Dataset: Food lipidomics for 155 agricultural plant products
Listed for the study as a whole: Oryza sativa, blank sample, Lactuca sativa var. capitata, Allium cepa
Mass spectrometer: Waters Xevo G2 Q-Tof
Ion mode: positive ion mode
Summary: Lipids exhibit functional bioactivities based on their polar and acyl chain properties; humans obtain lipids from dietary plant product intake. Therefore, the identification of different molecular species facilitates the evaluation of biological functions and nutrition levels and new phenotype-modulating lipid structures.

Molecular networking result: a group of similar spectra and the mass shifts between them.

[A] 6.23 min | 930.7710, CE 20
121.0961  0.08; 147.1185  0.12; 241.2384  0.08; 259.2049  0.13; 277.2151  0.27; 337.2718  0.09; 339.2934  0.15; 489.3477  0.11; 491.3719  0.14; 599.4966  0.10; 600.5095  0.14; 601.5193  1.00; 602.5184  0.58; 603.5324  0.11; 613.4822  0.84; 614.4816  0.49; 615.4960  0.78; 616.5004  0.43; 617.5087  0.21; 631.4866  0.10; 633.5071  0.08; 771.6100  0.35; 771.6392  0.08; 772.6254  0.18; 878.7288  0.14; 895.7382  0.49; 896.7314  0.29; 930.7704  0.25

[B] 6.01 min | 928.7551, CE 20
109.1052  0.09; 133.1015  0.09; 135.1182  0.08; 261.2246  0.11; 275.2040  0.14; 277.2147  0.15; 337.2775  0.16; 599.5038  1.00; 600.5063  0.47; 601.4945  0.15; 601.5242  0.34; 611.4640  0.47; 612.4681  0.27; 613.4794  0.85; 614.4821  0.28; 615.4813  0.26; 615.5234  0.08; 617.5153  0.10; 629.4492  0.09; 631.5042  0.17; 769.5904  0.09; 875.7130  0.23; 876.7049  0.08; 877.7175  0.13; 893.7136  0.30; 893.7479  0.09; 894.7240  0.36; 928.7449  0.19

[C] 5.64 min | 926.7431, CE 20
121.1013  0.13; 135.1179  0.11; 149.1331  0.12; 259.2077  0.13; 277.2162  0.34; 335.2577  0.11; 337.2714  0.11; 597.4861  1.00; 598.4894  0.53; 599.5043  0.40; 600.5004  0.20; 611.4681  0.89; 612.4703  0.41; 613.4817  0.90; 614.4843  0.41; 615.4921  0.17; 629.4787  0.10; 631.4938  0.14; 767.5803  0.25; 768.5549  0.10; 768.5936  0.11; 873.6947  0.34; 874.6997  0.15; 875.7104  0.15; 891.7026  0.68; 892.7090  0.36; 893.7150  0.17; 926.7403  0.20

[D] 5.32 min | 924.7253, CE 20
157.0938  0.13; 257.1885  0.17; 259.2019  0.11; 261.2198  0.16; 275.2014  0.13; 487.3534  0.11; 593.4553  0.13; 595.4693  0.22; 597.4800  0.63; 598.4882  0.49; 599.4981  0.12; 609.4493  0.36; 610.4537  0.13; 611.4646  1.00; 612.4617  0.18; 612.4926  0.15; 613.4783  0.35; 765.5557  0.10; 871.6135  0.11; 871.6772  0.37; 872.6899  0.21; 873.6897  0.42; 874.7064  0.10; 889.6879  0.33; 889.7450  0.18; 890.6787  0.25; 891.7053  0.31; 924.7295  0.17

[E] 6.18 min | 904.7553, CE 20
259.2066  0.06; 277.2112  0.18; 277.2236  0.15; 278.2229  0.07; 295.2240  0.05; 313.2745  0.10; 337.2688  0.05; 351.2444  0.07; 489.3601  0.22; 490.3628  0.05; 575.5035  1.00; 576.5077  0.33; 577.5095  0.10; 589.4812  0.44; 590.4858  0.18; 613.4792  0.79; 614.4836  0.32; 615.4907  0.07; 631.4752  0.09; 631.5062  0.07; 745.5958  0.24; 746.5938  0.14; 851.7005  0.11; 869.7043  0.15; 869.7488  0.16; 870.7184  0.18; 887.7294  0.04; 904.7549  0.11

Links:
E to A: +26.0157, +C2H2
C to A: +4.0279, +H4
C to B: +2.0121, +H2
D to C: +2.0178, +H2

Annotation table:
E: Lipid TG 52:4;O2 (C55H98O8, [M+NH4]+), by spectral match. Class: triacylglycerol.
A: The ion is C57H104NO8+. Class: Glycerolipids.
C: The ion is C57H100NO8+. Class: Glycerolipids.
B: The ion is C57H102NO8+.
D: The ion is C57H98NO8+. Class: Glycerolipids.
